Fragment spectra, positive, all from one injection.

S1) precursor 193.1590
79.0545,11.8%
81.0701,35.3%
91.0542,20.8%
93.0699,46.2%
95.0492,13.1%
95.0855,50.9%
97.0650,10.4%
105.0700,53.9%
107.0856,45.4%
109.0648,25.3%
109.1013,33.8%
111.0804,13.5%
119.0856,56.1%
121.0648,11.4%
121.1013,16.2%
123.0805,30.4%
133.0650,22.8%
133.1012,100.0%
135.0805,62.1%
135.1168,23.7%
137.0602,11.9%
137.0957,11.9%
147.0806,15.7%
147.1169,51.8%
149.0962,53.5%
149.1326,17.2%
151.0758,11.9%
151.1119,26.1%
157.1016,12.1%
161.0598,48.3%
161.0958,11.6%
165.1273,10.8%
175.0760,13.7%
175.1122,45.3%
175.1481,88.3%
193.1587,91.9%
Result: Composition C13H21O+; not identified further. Possibly formed in the source. Elutes at 9.4 min.
Annotated peaks: m/z 79.0545 C6H7+ | m/z 81.0701 C6H9+ | m/z 91.0542 C7H7+ | m/z 93.0699 C7H9+ | m/z 95.0492 C6H7O+ (C7H14 lost) | m/z 95.0855 C7H11+ (C6H10O lost) | m/z 97.0650 C6H9O+ (C7H12 lost) | m/z 105.0700 C8H9+ (C5H12O lost) | m/z 107.0856 C8H11+ (C5H10O lost) | m/z 109.0648 C7H9O+ (C6H12 lost) | m/z 109.1013 C8H13+ (C5H8O lost) | m/z 111.0804 C7H11O+ (C6H10 lost) | m/z 119.0856 C9H11+ (C4H10O lost) | m/z 135.1168 C10H15+ (C3H6O lost) | m/z 137.0957 C9H13O+ (C4H8 lost) | m/z 147.1169 C11H15+ (C2H6O lost) | m/z 149.1326 C11H17+ (C2H4O lost) | m/z 151.1119 C10H15O+ (C3H6 lost) | m/z 165.1273 C11H17O+ (C2H4 lost) | m/z 175.1481 C13H19+ (H2O lost) | m/z 193.1587 C13H21O+ precursor

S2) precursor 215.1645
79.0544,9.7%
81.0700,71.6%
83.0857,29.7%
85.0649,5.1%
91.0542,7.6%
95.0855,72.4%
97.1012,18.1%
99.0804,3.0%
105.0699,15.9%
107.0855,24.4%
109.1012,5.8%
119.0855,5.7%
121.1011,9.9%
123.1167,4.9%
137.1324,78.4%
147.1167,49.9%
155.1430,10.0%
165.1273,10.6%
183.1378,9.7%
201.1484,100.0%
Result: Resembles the [M+H]+ spectrum of 3-hydroxy-8-undecenoic acid (CCC=CCCCCC(O)CC(=O)O, m/z 201.1485); the precursor differs by +CH2. 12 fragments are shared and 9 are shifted. Ion C12H23O3+, neutral C12H22O3. The link is tentative. Elutes at 9.4 min.
Annotated peaks: m/z 79.0544 C6H7+ | m/z 81.0700 C6H9+ | m/z 83.0857 C6H11+ | m/z 85.0649 C5H9O+ | m/z 91.0542 C7H7+ | m/z 95.0855 C7H11+ | m/z 97.1012 C7H13+ | m/z 99.0804 C6H11O+ | m/z 105.0699 C8H9+ | m/z 107.0855 C8H11+ | m/z 109.1012 C8H13+ | m/z 119.0855 C9H11+ (C3H12O3 lost) | m/z 123.1167 C9H15+ (C3H8O3 lost) | m/z 137.1324 C10H17+ (C2H6O3 lost) | m/z 147.1167 C11H15+ (CH8O3 lost) | m/z 155.1430 C10H19O+ (C2H4O2 lost) | m/z 165.1273 C11H17O+ (CH6O2 lost) | m/z 183.1378 C11H19O2+ (CH4O lost) | m/z 201.1484 C11H21O3+ (CH2 lost)

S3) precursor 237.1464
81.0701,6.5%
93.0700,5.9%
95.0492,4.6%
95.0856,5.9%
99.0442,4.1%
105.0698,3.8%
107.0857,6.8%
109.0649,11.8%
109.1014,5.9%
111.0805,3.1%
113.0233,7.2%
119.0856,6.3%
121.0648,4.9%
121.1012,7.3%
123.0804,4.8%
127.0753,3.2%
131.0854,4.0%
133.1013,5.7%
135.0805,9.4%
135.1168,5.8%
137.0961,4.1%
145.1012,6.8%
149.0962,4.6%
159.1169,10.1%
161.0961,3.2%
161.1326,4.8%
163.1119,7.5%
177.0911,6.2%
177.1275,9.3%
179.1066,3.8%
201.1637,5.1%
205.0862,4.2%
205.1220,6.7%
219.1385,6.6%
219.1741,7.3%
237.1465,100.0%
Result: Likely formula C12H22O3 ([M+Na]+, ion C12H22NaO3+). This ion alone may not settle the call. Elutes at 9.4 min.
Annotated peaks: m/z 81.0701 C6H9+ | m/z 93.0700 C7H9+ | m/z 95.0492 C6H7O+ | m/z 95.0856 C7H11+ | m/z 99.0442 C5H7O2+ | m/z 105.0698 C8H9+ | m/z 107.0857 C8H11+ | m/z 109.0649 C7H9O+ | m/z 109.1014 C8H13+ | m/z 111.0805 C7H11O+ | m/z 119.0856 C9H11+ | m/z 127.0753 C7H11O2+ | m/z 131.0854 C10H11+ | m/z 135.1168 C10H15+ | m/z 137.0961 C9H13O+ | m/z 159.1169 C12H15+ (H7NaO3 lost) | m/z 161.1326 C12H17+ (H5NaO3 lost) | m/z 163.1119 C11H15O+ (CH7NaO2 lost) | m/z 177.1275 C12H17O+ (H5NaO2 lost) | m/z 237.1465 C12H22NaO3+ precursor

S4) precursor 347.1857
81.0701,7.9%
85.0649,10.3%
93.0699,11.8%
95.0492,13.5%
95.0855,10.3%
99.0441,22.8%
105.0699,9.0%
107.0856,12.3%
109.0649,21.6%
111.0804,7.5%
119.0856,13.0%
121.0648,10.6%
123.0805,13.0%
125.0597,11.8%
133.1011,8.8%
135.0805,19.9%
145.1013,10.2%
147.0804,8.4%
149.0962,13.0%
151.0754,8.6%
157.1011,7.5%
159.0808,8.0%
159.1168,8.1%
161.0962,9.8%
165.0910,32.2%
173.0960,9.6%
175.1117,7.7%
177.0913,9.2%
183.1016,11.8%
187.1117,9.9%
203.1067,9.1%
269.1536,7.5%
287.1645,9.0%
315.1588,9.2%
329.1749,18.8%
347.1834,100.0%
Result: Composition C20H27O5+; not identified further. Elutes at 9.4 min.
Annotated peaks: m/z 81.0701 C6H9+ | m/z 85.0649 C5H9O+ | m/z 93.0699 C7H9+ | m/z 95.0492 C6H7O+ | m/z 95.0855 C7H11+ | m/z 99.0441 C5H7O2+ | m/z 105.0699 C8H9+ | m/z 107.0856 C8H11+ | m/z 109.0649 C7H9O+ | m/z 111.0804 C7H11O+ | m/z 119.0856 C9H11+ | m/z 147.0804 C10H11O+ | m/z 151.0754 C9H11O2+ | m/z 157.1011 C12H13+ | m/z 159.0808 C11H11O+ | m/z 159.1168 C12H15+ | m/z 161.0962 C11H13O+ | m/z 173.0960 C12H13O+ | m/z 175.1117 C12H15O+ | m/z 177.0913 C11H13O2+ | m/z 183.1016 C10H15O3+ | m/z 187.1117 C13H15O+ | m/z 203.1067 C13H15O2+ | m/z 269.1536 C18H21O2+ (C2H6O3 lost) | m/z 287.1645 C18H23O3+ (C2H4O2 lost) | m/z 315.1588 C19H23O4+ (CH4O lost) | m/z 329.1749 C20H25O4+ (H2O lost) | m/z 347.1834 C20H27O5+ precursor

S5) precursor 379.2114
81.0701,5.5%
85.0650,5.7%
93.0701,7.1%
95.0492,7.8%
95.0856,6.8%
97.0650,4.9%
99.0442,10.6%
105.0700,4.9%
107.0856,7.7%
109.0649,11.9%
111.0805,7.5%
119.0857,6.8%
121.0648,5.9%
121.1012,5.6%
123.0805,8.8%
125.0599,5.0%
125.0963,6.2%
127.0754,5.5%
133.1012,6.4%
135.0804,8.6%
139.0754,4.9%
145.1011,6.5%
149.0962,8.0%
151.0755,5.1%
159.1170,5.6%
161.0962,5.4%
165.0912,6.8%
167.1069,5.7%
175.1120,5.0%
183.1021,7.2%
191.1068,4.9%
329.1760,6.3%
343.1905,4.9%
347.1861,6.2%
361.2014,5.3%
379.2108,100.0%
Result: Composition C21H31O6+; not identified further. Elutes at 9.4 min.
Annotated peaks: m/z 81.0701 C6H9+ | m/z 85.0650 C5H9O+ | m/z 93.0701 C7H9+ | m/z 95.0492 C6H7O+ | m/z 95.0856 C7H11+ | m/z 97.0650 C6H9O+ | m/z 99.0442 C5H7O2+ | m/z 105.0700 C8H9+ | m/z 107.0856 C8H11+ | m/z 109.0649 C7H9O+ | m/z 111.0805 C7H11O+ | m/z 119.0857 C9H11+ | m/z 125.0963 C8H13O+ | m/z 127.0754 C7H11O2+ | m/z 139.0754 C8H11O2+ | m/z 151.0755 C9H11O2+ | m/z 159.1170 C12H15+ | m/z 161.0962 C11H13O+ | m/z 167.1069 C10H15O2+ | m/z 175.1120 C12H15O+ | m/z 183.1021 C10H15O3+ | m/z 191.1068 C12H15O2+ | m/z 343.1905 C21H27O4+ (2 H2O lost) | m/z 347.1861 C20H27O5+ (CH4O lost) | m/z 361.2014 C21H29O5+ (H2O lost) | m/z 379.2108 C21H31O6+ precursor

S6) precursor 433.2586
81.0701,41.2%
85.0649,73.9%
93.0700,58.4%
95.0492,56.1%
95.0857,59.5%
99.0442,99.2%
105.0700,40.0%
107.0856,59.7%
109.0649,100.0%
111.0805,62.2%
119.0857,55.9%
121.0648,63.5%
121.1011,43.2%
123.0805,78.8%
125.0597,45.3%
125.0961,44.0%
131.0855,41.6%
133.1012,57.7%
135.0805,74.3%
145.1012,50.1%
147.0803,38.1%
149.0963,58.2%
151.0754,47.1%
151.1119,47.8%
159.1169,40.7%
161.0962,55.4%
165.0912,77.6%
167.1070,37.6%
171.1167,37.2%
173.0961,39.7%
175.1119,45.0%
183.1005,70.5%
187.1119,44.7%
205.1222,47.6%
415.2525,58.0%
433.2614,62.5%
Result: Composition C25H37O6+; not identified further. Elutes at 9.5 min.
Annotated peaks: m/z 81.0701 C6H9+ | m/z 85.0649 C5H9O+ | m/z 93.0700 C7H9+ | m/z 95.0492 C6H7O+ | m/z 95.0857 C7H11+ | m/z 99.0442 C5H7O2+ | m/z 105.0700 C8H9+ | m/z 107.0856 C8H11+ | m/z 109.0649 C7H9O+ | m/z 111.0805 C7H11O+ | m/z 119.0857 C9H11+ | m/z 125.0961 C8H13O+ | m/z 131.0855 C10H11+ | m/z 147.0803 C10H11O+ | m/z 151.0754 C9H11O2+ | m/z 151.1119 C10H15O+ | m/z 159.1169 C12H15+ | m/z 161.0962 C11H13O+ | m/z 167.1070 C10H15O2+ | m/z 171.1167 C13H15+ | m/z 173.0961 C12H13O+ | m/z 175.1119 C12H15O+ | m/z 187.1119 C13H15O+ | m/z 205.1222 C13H17O2+ | m/z 433.2614 C25H37O6+ precursor

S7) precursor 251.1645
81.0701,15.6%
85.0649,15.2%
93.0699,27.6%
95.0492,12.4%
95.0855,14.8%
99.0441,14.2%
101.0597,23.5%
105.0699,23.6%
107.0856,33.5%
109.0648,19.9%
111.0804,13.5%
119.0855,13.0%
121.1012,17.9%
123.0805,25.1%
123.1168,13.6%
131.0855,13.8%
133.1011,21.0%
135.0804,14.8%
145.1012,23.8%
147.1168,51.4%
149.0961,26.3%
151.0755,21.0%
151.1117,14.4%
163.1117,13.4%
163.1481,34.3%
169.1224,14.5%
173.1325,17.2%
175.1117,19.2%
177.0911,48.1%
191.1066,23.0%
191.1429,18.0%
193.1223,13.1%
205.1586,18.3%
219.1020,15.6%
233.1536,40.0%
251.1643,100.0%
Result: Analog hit: artemisinin | CC1CCC2C(C)C(=O)OC3OC4(C)CCC1C32OO4 | [M+H-H2O]+ | delta -13.9793 | +H2 -O. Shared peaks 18, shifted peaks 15. Ion formula C15H23O3+. The link is tentative. Elutes at 9.5 min.
Annotated peaks: m/z 81.0701 C6H9+ | m/z 85.0649 C5H9O+ | m/z 93.0699 C7H9+ | m/z 95.0492 C6H7O+ | m/z 95.0855 C7H11+ | m/z 99.0441 C5H7O2+ | m/z 105.0699 C8H9+ | m/z 107.0856 C8H11+ | m/z 109.0648 C7H9O+ | m/z 111.0804 C7H11O+ | m/z 119.0855 C9H11+ | m/z 131.0855 C10H11+ | m/z 147.1168 C11H15+ | m/z 151.0755 C9H11O2+ | m/z 151.1117 C10H15O+ | m/z 163.1117 C11H15O+ (C4H8O2 lost) | m/z 163.1481 C12H19+ (C3H4O3 lost) | m/z 173.1325 C13H17+ (C2H6O3 lost) | m/z 175.1117 C12H15O+ (C3H8O2 lost) | m/z 177.0911 C11H13O2+ (C4H10O lost) | m/z 191.1066 C12H15O2+ (C3H8O lost) | m/z 191.1429 C13H19O+ (C2H4O2 lost) | m/z 193.1223 C12H17O2+ (C3H6O lost) | m/z 205.1586 C14H21O+ (CH2O2 lost) | m/z 233.1536 C15H21O2+ (H2O lost) | m/z 251.1643 C15H23O3+ precursor

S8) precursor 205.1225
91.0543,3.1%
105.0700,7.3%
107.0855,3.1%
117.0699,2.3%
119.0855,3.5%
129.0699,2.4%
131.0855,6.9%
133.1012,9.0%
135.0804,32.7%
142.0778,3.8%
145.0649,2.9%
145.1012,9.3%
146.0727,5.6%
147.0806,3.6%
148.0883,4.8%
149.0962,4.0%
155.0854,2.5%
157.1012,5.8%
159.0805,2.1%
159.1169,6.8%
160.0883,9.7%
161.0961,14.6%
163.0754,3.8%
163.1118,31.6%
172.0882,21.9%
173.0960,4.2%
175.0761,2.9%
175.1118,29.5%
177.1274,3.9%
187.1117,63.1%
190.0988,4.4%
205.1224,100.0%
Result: Composition C13H17O2+; not identified further. Elutes at 9.5 min.
Annotated peaks: m/z 91.0543 C7H7+ | m/z 105.0700 C8H9+ | m/z 107.0855 C8H11+ (C5H6O2 lost) | m/z 119.0855 C9H11+ (C4H6O2 lost) | m/z 131.0855 C10H11+ (C3H6O2 lost) | m/z 145.0649 C10H9O+ (C3H8O lost) | m/z 147.0806 C10H11O+ (C3H6O lost) | m/z 155.0854 C12H11+ (CH6O2 lost) | m/z 157.1012 C12H13+ (CH4O2 lost) | m/z 159.1169 C12H15+ (CH2O2 lost) | m/z 160.0883 C11H12O+• | m/z 161.0961 C11H13O+ (C2H4O lost) | m/z 163.0754 C10H11O2+ (C3H6 lost) | m/z 163.1118 C11H15O+ (C2H2O lost) | m/z 172.0882 C12H12O+• | m/z 173.0960 C12H13O+ (CH4O lost) | m/z 175.0761 C11H11O2+ (C2H6 lost) | m/z 175.1118 C12H15O+ (CH2O lost) | m/z 177.1274 C12H17O+ (CO lost) | m/z 187.1117 C13H15O+ (H2O lost) | m/z 205.1224 C13H17O2+ precursor

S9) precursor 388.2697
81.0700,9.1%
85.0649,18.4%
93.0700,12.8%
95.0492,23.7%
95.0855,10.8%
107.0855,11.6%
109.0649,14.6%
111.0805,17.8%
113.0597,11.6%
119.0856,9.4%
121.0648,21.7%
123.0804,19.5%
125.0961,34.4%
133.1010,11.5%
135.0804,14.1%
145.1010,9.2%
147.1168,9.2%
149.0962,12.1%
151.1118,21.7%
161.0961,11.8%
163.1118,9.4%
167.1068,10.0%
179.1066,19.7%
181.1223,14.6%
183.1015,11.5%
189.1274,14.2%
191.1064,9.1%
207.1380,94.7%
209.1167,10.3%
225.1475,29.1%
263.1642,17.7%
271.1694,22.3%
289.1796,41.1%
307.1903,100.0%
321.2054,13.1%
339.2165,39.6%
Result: Likely formula C20H34O6 ([M+NH4]+, ion C20H38NO6+). Elutes at 9.5 min.
Annotated peaks: m/z 81.0700 C6H9+ | m/z 85.0649 C5H9O+ | m/z 93.0700 C7H9+ | m/z 95.0492 C6H7O+ | m/z 95.0855 C7H11+ | m/z 107.0855 C8H11+ | m/z 109.0649 C7H9O+ | m/z 111.0805 C7H11O+ | m/z 113.0597 C6H9O2+ | m/z 119.0856 C9H11+ | m/z 125.0961 C8H13O+ | m/z 147.1168 C11H15+ | m/z 151.1118 C10H15O+ | m/z 161.0961 C11H13O+ | m/z 163.1118 C11H15O+ | m/z 167.1068 C10H15O2+ | m/z 179.1066 C11H15O2+ | m/z 181.1223 C11H17O2+ | m/z 183.1015 C10H15O3+ | m/z 189.1274 C13H17O+ | m/z 191.1064 C12H15O2+ | m/z 207.1380 C13H19O2+ | m/z 209.1167 C12H17O3+ | m/z 271.1694 C18H23O2+ | m/z 289.1796 C18H25O3+ (C2H13NO3 lost) | m/z 307.1903 C18H27O4+ (C2H11NO2 lost) | m/z 321.2054 C19H29O4+ (CH9NO2 lost) | m/z 339.2165 C19H31O5+ (CH7NO lost)

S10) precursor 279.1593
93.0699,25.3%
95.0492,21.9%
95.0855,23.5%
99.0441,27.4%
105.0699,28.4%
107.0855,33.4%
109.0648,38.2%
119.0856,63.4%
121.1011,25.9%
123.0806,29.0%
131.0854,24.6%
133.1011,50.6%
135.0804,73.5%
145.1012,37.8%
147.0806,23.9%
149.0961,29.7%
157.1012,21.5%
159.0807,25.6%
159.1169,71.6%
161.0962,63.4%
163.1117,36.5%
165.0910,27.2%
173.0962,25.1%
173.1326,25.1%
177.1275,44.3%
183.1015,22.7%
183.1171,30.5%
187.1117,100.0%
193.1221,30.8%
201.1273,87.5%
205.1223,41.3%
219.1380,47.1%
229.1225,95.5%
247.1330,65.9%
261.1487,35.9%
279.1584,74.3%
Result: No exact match. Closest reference: artemisinin, CC1CCC2C(C)C(=O)OC3OC4(C)CCC1C32OO4 ([M+H-H2O]+ 265.1434), shifted by +14.0157 (+CH2). 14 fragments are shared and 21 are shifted. That gives C16H23O4+. Suggests one more CH2 (methylated form or homolog). The link is tentative. Elutes at 9.5 min.
Annotated peaks: m/z 93.0699 C7H9+ | m/z 95.0492 C6H7O+ | m/z 95.0855 C7H11+ | m/z 105.0699 C8H9+ | m/z 107.0855 C8H11+ | m/z 109.0648 C7H9O+ | m/z 119.0856 C9H11+ | m/z 131.0854 C10H11+ | m/z 147.0806 C10H11O+ | m/z 157.1012 C12H13+ | m/z 159.0807 C11H11O+ | m/z 159.1169 C12H15+ | m/z 161.0962 C11H13O+ | m/z 163.1117 C11H15O+ | m/z 173.0962 C12H13O+ | m/z 173.1326 C13H17+ | m/z 177.1275 C12H17O+ | m/z 183.1171 C14H15+ (C2H8O4 lost) | m/z 187.1117 C13H15O+ (C3H8O3 lost) | m/z 193.1221 C12H17O2+ (C4H6O2 lost) | m/z 201.1273 C14H17O+ (C2H6O3 lost) | m/z 205.1223 C13H17O2+ (C3H6O2 lost) | m/z 219.1380 C14H19O2+ (C2H4O2 lost) | m/z 229.1225 C15H17O2+ (CH6O2 lost) | m/z 247.1330 C15H19O3+ (CH4O lost) | m/z 261.1487 C16H21O3+ (H2O lost) | m/z 279.1584 C16H23O4+ precursor

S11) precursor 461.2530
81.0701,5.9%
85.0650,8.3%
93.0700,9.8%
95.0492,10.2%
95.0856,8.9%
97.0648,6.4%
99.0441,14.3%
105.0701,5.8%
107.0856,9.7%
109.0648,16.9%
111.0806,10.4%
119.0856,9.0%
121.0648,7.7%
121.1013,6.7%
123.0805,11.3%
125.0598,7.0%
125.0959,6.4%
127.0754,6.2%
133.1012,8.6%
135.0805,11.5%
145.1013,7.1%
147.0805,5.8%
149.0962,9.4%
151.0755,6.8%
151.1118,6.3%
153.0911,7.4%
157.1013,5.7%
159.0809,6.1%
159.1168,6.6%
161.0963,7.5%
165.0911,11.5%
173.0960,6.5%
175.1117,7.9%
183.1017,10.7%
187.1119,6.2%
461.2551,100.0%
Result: Tentative composition C26H37O7+. Elutes at 9.6 min.
Annotated peaks: m/z 81.0701 C6H9+ | m/z 85.0650 C5H9O+ | m/z 93.0700 C7H9+ | m/z 95.0492 C6H7O+ | m/z 95.0856 C7H11+ | m/z 97.0648 C6H9O+ | m/z 99.0441 C5H7O2+ | m/z 105.0701 C8H9+ | m/z 107.0856 C8H11+ | m/z 109.0648 C7H9O+ | m/z 111.0806 C7H11O+ | m/z 119.0856 C9H11+ | m/z 125.0959 C8H13O+ | m/z 127.0754 C7H11O2+ | m/z 147.0805 C10H11O+ | m/z 151.0755 C9H11O2+ | m/z 151.1118 C10H15O+ | m/z 153.0911 C9H13O2+ | m/z 157.1013 C12H13+ | m/z 159.0809 C11H11O+ | m/z 159.1168 C12H15+ | m/z 161.0963 C11H13O+ | m/z 173.0960 C12H13O+ | m/z 175.1117 C12H15O+ | m/z 183.1017 C10H15O3+ | m/z 187.1119 C13H15O+ | m/z 461.2551 C26H37O7+ precursor

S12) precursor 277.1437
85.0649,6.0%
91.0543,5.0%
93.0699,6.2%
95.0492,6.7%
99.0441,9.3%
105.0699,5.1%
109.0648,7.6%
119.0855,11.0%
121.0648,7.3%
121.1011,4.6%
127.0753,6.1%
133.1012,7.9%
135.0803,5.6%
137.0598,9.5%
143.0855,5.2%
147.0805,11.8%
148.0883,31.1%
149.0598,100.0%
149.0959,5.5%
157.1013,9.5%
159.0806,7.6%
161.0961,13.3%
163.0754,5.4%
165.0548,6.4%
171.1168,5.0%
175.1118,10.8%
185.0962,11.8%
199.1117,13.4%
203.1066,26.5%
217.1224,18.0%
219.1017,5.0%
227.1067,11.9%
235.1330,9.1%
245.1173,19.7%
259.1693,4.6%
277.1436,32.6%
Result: Composition C16H21O4+; not identified further. Elutes at 9.6 min.
Annotated peaks: m/z 85.0649 C5H9O+ | m/z 91.0543 C7H7+ | m/z 93.0699 C7H9+ | m/z 95.0492 C6H7O+ | m/z 99.0441 C5H7O2+ | m/z 105.0699 C8H9+ | m/z 109.0648 C7H9O+ | m/z 119.0855 C9H11+ | m/z 127.0753 C7H11O2+ | m/z 137.0598 C8H9O2+ | m/z 143.0855 C11H11+ | m/z 147.0805 C10H11O+ | m/z 148.0883 C10H12O+• | m/z 149.0598 C9H9O2+ | m/z 157.1013 C12H13+ | m/z 159.0806 C11H11O+ | m/z 161.0961 C11H13O+ | m/z 163.0754 C10H11O2+ | m/z 165.0548 C9H9O3+ | m/z 171.1168 C13H15+ | m/z 175.1118 C12H15O+ | m/z 185.0962 C13H13O+ (C3H8O3 lost) | m/z 199.1117 C14H15O+ (C2H6O3 lost) | m/z 203.1066 C13H15O2+ (C3H6O2 lost) | m/z 217.1224 C14H17O2+ (C2H4O2 lost) | m/z 219.1017 C13H15O3+ (C3H6O lost) | m/z 227.1067 C15H15O2+ (CH6O2 lost) | m/z 235.1330 C14H19O3+ (C2H2O lost) | m/z 245.1173 C15H17O3+ (CH4O lost) | m/z 277.1436 C16H21O4+ precursor

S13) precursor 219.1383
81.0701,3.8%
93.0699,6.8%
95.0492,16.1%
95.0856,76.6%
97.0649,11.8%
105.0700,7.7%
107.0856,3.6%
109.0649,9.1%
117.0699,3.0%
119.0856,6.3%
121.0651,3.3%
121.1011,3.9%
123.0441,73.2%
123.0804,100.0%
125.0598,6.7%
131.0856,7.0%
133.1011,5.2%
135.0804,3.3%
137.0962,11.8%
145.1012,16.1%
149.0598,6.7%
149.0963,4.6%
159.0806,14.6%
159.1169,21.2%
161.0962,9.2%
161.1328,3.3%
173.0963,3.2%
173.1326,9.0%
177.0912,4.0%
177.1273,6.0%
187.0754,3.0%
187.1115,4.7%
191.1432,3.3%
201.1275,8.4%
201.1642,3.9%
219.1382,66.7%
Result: Composition C14H19O2+; not identified further. Elutes at 9.7 min.
Annotated peaks: m/z 93.0699 C7H9+ | m/z 95.0492 C6H7O+ | m/z 95.0856 C7H11+ | m/z 97.0649 C6H9O+ | m/z 105.0700 C8H9+ | m/z 109.0649 C7H9O+ | m/z 119.0856 C9H11+ | m/z 123.0441 C7H7O2+ (C7H12 lost) | m/z 131.0856 C10H11+ (C4H8O2 lost) | m/z 137.0962 C9H13O+ (C5H6O lost) | m/z 149.0598 C9H9O2+ (C5H10 lost) | m/z 159.0806 C11H11O+ (C3H8O lost) | m/z 159.1169 C12H15+ (C2H4O2 lost) | m/z 161.0962 C11H13O+ (C3H6O lost) | m/z 173.1326 C13H17+ (CH2O2 lost) | m/z 177.0912 C11H13O2+ (C3H6 lost) | m/z 177.1273 C12H17O+ (C2H2O lost) | m/z 187.1115 C13H15O+ (CH4O lost) | m/z 201.1275 C14H17O+ (H2O lost) | m/z 219.1382 C14H19O2+ precursor

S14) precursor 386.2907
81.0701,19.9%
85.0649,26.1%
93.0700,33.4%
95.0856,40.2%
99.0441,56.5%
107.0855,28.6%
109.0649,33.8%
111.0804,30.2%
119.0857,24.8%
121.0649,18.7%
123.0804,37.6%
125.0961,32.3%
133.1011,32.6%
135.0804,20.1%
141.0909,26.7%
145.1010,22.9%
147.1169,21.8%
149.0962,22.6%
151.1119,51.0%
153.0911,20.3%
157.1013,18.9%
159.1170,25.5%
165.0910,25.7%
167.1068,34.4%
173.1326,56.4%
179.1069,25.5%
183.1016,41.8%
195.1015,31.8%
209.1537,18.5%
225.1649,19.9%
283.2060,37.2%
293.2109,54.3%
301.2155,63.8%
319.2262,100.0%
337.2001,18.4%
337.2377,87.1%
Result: Composition C21H40NO5+; not identified further. Elutes at 9.7 min.
Annotated peaks: m/z 81.0701 C6H9+ | m/z 85.0649 C5H9O+ | m/z 93.0700 C7H9+ | m/z 95.0856 C7H11+ | m/z 99.0441 C5H7O2+ | m/z 107.0855 C8H11+ | m/z 109.0649 C7H9O+ | m/z 111.0804 C7H11O+ | m/z 119.0857 C9H11+ | m/z 125.0961 C8H13O+ | m/z 141.0909 C8H13O2+ | m/z 147.1169 C11H15+ | m/z 151.1119 C10H15O+ | m/z 153.0911 C9H13O2+ | m/z 157.1013 C12H13+ | m/z 159.1170 C12H15+ | m/z 167.1068 C10H15O2+ | m/z 173.1326 C13H17+ | m/z 179.1069 C11H15O2+ | m/z 183.1016 C10H15O3+ | m/z 195.1015 C11H15O3+ | m/z 209.1537 C13H21O2+ | m/z 283.2060 C20H27O+ | m/z 293.2109 C18H29O3+ (C3H11NO2 lost) | m/z 301.2155 C20H29O2+ (CH11NO3 lost) | m/z 319.2262 C20H31O3+ (CH9NO2 lost) | m/z 337.2377 C20H33O4+ (CH7NO lost)

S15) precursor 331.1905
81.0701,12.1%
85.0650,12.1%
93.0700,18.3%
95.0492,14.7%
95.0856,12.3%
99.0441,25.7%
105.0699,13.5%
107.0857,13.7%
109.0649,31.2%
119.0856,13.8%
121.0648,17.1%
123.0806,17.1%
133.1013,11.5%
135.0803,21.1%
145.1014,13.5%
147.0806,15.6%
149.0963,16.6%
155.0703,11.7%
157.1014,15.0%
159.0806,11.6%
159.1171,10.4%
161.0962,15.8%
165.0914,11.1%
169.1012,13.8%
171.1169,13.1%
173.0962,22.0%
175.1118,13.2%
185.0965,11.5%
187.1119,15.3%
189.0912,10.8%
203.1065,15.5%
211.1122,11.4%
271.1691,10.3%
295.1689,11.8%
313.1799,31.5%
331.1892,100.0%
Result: Composition C20H27O4+; not identified further. Elutes at 9.7 min.
Annotated peaks: m/z 81.0701 C6H9+ | m/z 85.0650 C5H9O+ | m/z 93.0700 C7H9+ | m/z 95.0492 C6H7O+ | m/z 95.0856 C7H11+ | m/z 99.0441 C5H7O2+ | m/z 105.0699 C8H9+ | m/z 107.0857 C8H11+ | m/z 109.0649 C7H9O+ | m/z 119.0856 C9H11+ | m/z 147.0806 C10H11O+ | m/z 155.0703 C8H11O3+ | m/z 157.1014 C12H13+ | m/z 159.0806 C11H11O+ | m/z 159.1171 C12H15+ | m/z 161.0962 C11H13O+ | m/z 169.1012 C13H13+ | m/z 171.1169 C13H15+ | m/z 173.0962 C12H13O+ | m/z 175.1118 C12H15O+ | m/z 185.0965 C13H13O+ | m/z 187.1119 C13H15O+ | m/z 189.0912 C12H13O2+ | m/z 203.1065 C13H15O2+ | m/z 211.1122 C15H15O+ | m/z 271.1691 C18H23O2+ (C2H4O2 lost) | m/z 295.1689 C20H23O2+ (2 H2O lost) | m/z 313.1799 C20H25O3+ (H2O lost) | m/z 331.1892 C20H27O4+ precursor

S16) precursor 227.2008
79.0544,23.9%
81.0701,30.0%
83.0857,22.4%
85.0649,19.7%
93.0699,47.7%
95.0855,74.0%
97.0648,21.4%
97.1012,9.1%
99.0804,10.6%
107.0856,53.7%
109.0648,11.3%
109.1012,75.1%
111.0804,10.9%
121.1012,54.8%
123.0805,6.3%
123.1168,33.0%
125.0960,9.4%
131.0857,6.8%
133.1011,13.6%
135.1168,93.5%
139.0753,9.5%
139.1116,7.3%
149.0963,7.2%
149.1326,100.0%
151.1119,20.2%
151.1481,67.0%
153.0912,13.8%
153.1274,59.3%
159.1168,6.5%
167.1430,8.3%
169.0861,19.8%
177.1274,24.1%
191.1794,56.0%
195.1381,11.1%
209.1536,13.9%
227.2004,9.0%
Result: Likely formula C14H26O2 ([M+H]+, ion C14H27O2+). Elutes at 9.7 min.
Annotated peaks: m/z 79.0544 C6H7+ | m/z 81.0701 C6H9+ | m/z 83.0857 C6H11+ | m/z 85.0649 C5H9O+ | m/z 93.0699 C7H9+ | m/z 95.0855 C7H11+ | m/z 97.0648 C6H9O+ | m/z 97.1012 C7H13+ | m/z 99.0804 C6H11O+ | m/z 107.0856 C8H11+ | m/z 109.0648 C7H9O+ | m/z 109.1012 C8H13+ | m/z 111.0804 C7H11O+ | m/z 123.1168 C9H15+ | m/z 125.0960 C8H13O+ | m/z 139.1116 C9H15O+ (C5H12O lost) | m/z 149.1326 C11H17+ (C3H10O2 lost) | m/z 151.1481 C11H19+ (C3H8O2 lost) | m/z 153.1274 C10H17O+ (C4H10O lost) | m/z 167.1430 C11H19O+ (C3H8O lost) | m/z 191.1794 C14H23+ (2 H2O lost) | m/z 227.2004 C14H27O2+ precursor

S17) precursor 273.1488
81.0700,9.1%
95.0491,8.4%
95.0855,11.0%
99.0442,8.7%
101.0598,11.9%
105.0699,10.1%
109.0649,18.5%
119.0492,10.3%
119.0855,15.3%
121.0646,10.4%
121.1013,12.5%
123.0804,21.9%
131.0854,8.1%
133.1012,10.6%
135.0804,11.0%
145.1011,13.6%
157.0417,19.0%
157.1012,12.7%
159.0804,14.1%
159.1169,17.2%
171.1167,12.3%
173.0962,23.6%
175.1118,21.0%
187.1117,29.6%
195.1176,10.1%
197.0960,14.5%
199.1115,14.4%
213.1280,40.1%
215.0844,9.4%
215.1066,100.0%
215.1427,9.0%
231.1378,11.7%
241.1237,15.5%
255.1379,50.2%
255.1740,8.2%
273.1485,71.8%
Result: Composition C17H21O3+; not identified further. Elutes at 9.8 min.
Annotated peaks: m/z 81.0700 C6H9+ | m/z 95.0491 C6H7O+ | m/z 95.0855 C7H11+ | m/z 99.0442 C5H7O2+ | m/z 101.0598 C5H9O2+ | m/z 105.0699 C8H9+ | m/z 109.0649 C7H9O+ | m/z 119.0492 C8H7O+ | m/z 119.0855 C9H11+ | m/z 131.0854 C10H11+ | m/z 157.1012 C12H13+ | m/z 159.0804 C11H11O+ | m/z 159.1169 C12H15+ | m/z 171.1167 C13H15+ | m/z 173.0962 C12H13O+ | m/z 175.1118 C12H15O+ (C5H6O2 lost) | m/z 187.1117 C13H15O+ (C4H6O2 lost) | m/z 195.1176 C15H15+ (C2H6O3 lost) | m/z 197.0960 C14H13O+ (C3H8O2 lost) | m/z 199.1115 C14H15O+ (C3H6O2 lost) | m/z 213.1280 C15H17O+ (C2H4O2 lost) | m/z 215.1066 C14H15O2+ (C3H6O lost) | m/z 215.1427 C15H19O+ (C2H2O2 lost) | m/z 231.1378 C15H19O2+ (C2H2O lost) | m/z 255.1379 C17H19O2+ (H2O lost) | m/z 273.1485 C17H21O3+ precursor

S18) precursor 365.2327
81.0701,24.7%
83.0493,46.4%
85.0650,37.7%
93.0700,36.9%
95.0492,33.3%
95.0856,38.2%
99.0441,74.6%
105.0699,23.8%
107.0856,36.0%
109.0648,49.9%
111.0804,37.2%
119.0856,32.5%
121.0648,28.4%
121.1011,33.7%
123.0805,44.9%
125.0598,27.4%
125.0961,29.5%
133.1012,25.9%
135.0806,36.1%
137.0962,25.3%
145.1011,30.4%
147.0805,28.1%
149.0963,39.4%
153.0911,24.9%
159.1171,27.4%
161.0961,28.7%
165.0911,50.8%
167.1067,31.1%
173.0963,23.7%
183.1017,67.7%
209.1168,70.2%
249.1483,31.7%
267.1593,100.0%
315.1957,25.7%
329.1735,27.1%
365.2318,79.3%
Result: Composition C21H33O5+; not identified further. Elutes at 9.8 min.
Annotated peaks: m/z 81.0701 C6H9+ | m/z 83.0493 C5H7O+ | m/z 85.0650 C5H9O+ | m/z 93.0700 C7H9+ | m/z 95.0492 C6H7O+ | m/z 95.0856 C7H11+ | m/z 99.0441 C5H7O2+ | m/z 105.0699 C8H9+ | m/z 107.0856 C8H11+ | m/z 109.0648 C7H9O+ | m/z 111.0804 C7H11O+ | m/z 119.0856 C9H11+ | m/z 125.0961 C8H13O+ | m/z 137.0962 C9H13O+ | m/z 147.0805 C10H11O+ | m/z 153.0911 C9H13O2+ | m/z 159.1171 C12H15+ | m/z 161.0961 C11H13O+ | m/z 167.1067 C10H15O2+ | m/z 173.0963 C12H13O+ | m/z 183.1017 C10H15O3+ | m/z 209.1168 C12H17O3+ | m/z 249.1483 C15H21O3+ | m/z 267.1593 C15H23O4+ (C6H10O lost) | m/z 315.1957 C20H27O3+ (CH6O2 lost) | m/z 365.2318 C21H33O5+ precursor

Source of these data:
Source given for the study: environmental samples
Mass spectrometer: Q Exactive
Preparation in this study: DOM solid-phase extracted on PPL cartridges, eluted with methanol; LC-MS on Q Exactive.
Extract: PPL solid-phase extraction, methanol
Setting: water depth 150 m
Material: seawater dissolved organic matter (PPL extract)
Dataset: DOM - Patagonia Fjord
